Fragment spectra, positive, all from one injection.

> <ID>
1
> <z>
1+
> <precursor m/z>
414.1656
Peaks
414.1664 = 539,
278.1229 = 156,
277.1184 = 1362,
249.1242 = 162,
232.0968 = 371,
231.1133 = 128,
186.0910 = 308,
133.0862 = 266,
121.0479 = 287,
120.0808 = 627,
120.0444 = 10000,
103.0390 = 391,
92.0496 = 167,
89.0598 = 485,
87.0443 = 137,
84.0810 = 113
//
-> Fragment formulas: 277.1184 C14H17N2O4+, 120.0808 C8H10N+, 120.0444 C7H6NO+. Formula C21H23N3O6 ([M+H]+), rings plus double bonds: 12. No structure assigned. RT = 445 s Energy setting: 30.

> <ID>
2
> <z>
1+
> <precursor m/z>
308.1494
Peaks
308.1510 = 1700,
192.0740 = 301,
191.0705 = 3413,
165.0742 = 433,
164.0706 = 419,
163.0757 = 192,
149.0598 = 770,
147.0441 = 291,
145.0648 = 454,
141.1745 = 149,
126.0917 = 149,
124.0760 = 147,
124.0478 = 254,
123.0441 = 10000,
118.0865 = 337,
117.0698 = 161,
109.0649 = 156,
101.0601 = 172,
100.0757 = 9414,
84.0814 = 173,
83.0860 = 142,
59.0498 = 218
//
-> Peaks explained: 123.0441 C7H7O2+, 100.0757 C5H10NO+. The ion is C16H22NO5+. Estimated probability 0.98. RT = 449 s Energy setting: 30.

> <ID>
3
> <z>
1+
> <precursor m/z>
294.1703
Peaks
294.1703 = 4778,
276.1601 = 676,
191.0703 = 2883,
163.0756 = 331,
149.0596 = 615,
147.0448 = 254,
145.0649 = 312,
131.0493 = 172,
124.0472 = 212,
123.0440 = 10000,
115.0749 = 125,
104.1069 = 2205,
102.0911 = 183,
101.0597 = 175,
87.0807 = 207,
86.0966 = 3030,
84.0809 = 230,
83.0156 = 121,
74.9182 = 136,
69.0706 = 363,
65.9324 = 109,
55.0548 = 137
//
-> The ion is C16H24NO4+. Likely class: Phenols. Estimated probability 0.99. RT = 453 s Energy setting: 30.

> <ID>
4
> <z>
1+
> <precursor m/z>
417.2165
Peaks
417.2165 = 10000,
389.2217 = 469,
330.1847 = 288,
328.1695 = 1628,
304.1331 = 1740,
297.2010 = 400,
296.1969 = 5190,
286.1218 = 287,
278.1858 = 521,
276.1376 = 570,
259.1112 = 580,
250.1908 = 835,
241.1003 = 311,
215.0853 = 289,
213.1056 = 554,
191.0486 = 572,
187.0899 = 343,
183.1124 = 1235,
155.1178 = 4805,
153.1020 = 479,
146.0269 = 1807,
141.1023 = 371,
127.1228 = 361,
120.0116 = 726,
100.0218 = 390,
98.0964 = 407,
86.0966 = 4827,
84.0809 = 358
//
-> Main product ions: 296.1969 C15H26N3O3+, 155.1178 C8H15N2O+, 146.0269 C5H8NO2S+, 86.0966 C5H12N+. The ion is C18H33N4O5S+. Estimated probability 0.99. RT = 454 s Energy setting: 30.

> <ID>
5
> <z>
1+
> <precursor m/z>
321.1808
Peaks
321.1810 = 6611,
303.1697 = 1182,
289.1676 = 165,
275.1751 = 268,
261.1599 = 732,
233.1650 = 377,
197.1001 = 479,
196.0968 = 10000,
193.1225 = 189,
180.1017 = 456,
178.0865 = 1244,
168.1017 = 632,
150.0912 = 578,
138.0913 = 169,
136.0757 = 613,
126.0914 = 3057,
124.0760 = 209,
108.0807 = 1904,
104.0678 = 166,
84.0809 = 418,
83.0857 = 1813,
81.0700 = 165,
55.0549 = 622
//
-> Ion formula probably C17H25N2O4+. Estimated probability 0.81. RT = 459 s Energy setting: 30.

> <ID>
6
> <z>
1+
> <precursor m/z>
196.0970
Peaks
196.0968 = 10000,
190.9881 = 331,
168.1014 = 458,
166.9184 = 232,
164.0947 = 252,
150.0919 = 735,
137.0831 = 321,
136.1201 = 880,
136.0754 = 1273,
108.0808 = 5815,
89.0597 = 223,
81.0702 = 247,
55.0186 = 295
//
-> The ion is C10H14NO3+. Estimated probability 1.00. RT = 460 s Energy setting: 30.

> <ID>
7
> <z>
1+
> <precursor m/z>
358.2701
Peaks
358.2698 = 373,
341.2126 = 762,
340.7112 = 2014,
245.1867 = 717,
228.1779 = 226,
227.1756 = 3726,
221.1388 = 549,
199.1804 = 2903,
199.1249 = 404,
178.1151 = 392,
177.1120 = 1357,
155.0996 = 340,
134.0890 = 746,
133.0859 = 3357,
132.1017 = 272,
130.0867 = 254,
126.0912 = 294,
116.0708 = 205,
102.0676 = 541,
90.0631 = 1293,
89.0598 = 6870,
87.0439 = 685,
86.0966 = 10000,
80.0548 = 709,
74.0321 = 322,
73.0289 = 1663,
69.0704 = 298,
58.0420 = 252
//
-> Likely formula C18H35N3O4 ([M+H]+, ion C18H36N3O4+). Estimated probability 0.96. RT = 460 s Energy setting: 30.

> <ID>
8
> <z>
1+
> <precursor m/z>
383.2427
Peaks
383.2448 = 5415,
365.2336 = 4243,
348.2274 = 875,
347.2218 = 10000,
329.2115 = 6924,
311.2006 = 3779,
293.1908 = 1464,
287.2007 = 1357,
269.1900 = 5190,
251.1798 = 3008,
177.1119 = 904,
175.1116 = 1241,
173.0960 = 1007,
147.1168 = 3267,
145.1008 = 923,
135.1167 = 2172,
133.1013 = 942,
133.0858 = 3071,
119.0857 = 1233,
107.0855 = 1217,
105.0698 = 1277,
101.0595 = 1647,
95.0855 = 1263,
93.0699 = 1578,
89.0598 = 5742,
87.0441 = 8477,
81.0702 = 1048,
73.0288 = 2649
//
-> The ion is C21H35O6+. Estimated probability 0.98. RT = 461 s Energy setting: 30.

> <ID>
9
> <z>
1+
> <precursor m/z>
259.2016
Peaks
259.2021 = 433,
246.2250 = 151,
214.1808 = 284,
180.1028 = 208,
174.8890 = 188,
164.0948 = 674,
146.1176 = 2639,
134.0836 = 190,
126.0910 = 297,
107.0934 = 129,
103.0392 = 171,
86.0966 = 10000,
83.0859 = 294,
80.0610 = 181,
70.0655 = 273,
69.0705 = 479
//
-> Likely formula C13H26N2O3 ([M+H]+, ion C13H27N2O3+). Likely class: Carboxylic acids and derivatives. Estimated probability 0.98. RT = 465 s Energy setting: 30.

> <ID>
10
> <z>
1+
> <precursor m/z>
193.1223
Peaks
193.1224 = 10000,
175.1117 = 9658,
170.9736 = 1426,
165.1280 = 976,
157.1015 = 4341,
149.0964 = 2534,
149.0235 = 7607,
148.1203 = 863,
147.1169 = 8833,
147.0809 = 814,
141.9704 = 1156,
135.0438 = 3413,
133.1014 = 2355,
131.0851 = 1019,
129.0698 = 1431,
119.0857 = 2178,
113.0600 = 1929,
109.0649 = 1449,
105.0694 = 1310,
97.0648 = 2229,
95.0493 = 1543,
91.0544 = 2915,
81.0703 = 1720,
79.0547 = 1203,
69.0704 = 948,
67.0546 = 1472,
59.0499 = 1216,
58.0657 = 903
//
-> The ion is C12H17O2+. Estimated probability 1.00. RT = 466 s Energy setting: 30.

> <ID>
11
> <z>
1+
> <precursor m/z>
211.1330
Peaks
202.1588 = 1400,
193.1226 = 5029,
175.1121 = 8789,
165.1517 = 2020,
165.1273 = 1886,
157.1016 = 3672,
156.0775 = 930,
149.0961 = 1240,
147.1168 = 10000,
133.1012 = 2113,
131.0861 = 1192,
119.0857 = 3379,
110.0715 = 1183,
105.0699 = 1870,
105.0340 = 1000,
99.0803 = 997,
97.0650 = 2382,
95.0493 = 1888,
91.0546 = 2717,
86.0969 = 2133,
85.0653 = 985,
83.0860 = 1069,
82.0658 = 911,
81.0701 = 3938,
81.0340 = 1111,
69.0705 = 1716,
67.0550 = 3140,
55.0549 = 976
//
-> Assigned ions: 175.1121 C12H15O+, 147.1168 C11H15+. Level 4: C12H19O3+. RT = 466 s Energy setting: 30.

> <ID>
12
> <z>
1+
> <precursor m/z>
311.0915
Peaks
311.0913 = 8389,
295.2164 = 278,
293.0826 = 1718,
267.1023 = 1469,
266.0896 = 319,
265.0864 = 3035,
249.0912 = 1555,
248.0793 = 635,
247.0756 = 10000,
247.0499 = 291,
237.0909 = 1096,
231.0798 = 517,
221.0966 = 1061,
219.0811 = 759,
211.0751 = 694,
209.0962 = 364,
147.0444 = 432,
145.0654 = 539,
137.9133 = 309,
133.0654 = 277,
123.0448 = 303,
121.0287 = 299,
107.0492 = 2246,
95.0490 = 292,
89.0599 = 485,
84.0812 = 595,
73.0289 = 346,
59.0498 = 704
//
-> Main product ions: 265.0864 C17H13O3+, 249.0912 C17H13O2+, 247.0756 C17H11O2+, 107.0492 C7H7O+. The ion is C18H15O5+. Estimated probability 0.99. RT = 468 s Energy setting: 30.

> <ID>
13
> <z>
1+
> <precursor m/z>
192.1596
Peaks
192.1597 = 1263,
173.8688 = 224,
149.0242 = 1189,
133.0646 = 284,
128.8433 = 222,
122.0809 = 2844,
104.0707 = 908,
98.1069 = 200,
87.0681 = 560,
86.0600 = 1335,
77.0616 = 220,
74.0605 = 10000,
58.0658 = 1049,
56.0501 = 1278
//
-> Ion formula probably C9H22NO3+. Estimated probability 0.83. RT = 472 s Energy setting: 30.

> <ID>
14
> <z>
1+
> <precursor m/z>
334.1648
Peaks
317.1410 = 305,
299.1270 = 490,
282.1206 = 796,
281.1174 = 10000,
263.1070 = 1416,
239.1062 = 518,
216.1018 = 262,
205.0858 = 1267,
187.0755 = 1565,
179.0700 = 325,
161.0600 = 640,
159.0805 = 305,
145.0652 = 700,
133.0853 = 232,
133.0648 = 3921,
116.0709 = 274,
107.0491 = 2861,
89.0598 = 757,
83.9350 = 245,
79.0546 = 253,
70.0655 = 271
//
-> Likely formula C18H20O5 ([M+NH4]+, ion C18H24NO5+). Estimated probability 0.98. RT = 475 s Energy setting: 30.

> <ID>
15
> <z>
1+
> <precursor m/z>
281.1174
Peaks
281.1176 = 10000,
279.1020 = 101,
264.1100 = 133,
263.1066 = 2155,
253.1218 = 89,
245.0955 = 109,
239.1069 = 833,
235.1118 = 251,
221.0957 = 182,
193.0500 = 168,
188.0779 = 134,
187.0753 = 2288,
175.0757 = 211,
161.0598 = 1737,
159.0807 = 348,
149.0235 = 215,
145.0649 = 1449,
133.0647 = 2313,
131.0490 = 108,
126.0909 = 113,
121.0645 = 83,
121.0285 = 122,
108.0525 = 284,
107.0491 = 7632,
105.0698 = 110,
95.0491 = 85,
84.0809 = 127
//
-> The ion is C18H17O3+. Estimated probability 1.00. RT = 480 s Energy setting: 30.

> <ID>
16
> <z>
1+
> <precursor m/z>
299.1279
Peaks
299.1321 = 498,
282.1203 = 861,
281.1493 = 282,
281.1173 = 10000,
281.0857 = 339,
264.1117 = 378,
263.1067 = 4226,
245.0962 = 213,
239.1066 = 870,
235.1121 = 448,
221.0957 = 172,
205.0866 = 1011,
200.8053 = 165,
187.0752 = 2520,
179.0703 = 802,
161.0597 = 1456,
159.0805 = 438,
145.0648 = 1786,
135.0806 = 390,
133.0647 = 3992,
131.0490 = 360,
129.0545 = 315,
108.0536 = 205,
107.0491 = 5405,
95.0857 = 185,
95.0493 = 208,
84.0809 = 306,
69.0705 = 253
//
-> Enterolactone, C18H18O4, [M+H]+, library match (level 2). SMILES c1(O)cccc(CC2COC(=O)C2Cc2cccc(O)c2)c1. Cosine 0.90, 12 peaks. RT = 481 s Energy setting: 30.

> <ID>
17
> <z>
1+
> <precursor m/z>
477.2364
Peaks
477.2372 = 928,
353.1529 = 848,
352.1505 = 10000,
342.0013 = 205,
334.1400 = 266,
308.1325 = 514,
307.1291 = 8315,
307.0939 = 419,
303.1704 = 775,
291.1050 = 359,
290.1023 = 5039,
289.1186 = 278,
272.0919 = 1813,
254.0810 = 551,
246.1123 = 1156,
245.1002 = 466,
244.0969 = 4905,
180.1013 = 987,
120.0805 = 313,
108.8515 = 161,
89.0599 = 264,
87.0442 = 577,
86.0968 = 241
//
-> Not annotated. RT = 490 s Energy setting: 30.

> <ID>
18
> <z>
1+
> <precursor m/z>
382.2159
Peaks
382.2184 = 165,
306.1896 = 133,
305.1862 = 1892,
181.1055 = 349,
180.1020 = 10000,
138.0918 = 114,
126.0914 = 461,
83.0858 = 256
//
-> Formula only (level 4): C19H31N3O3S, [M+H]+. RT = 493 s Energy setting: 30.

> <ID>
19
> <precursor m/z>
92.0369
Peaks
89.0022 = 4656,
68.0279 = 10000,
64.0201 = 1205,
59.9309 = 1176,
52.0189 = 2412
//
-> Unassigned. RT = 495 s Energy setting: 30.

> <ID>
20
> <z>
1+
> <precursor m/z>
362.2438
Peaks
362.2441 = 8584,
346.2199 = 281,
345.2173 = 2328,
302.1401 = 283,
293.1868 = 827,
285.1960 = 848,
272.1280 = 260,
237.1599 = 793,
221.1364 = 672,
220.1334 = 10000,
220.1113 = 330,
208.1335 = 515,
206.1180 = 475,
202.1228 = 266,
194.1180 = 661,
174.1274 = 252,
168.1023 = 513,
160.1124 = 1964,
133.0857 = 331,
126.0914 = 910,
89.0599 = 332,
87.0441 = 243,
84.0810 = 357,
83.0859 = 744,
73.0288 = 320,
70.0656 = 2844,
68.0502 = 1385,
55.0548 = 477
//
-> C20H32N3O3+ fits the precursor and fragments; [M+H]+ of C20H31N3O3. Structure not assigned. RT = 498 s Energy setting: 30.

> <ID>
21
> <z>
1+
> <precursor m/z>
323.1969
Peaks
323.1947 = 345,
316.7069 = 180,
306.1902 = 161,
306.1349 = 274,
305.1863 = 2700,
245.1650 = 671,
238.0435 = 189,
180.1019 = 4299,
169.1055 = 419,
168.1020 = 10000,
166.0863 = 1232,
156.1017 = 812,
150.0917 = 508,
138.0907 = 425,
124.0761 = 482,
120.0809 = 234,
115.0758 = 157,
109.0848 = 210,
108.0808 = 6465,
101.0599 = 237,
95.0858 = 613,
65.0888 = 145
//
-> Fragment formulas: 180.1019 C10H14NO2+, 168.1020 C9H14NO2+, 108.0808 C7H10N+. Ion formula probably C17H27N2O4+. Estimated probability 0.64. RT = 500 s Energy setting: 30.

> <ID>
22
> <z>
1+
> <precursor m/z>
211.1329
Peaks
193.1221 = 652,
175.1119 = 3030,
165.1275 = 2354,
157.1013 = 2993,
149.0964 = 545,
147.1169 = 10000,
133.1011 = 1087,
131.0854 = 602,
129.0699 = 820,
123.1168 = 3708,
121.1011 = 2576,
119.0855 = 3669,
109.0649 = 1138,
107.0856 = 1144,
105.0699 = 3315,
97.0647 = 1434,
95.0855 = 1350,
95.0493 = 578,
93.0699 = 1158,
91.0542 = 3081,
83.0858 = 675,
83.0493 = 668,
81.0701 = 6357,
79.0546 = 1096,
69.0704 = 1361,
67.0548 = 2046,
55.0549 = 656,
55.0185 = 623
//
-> The ion is C12H19O3+. May be an in-source fragment. Estimated probability 1.00. RT = 500 s Energy setting: 30.

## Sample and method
MS platform: Thermo Scientific Q Exactive Plus
Accession: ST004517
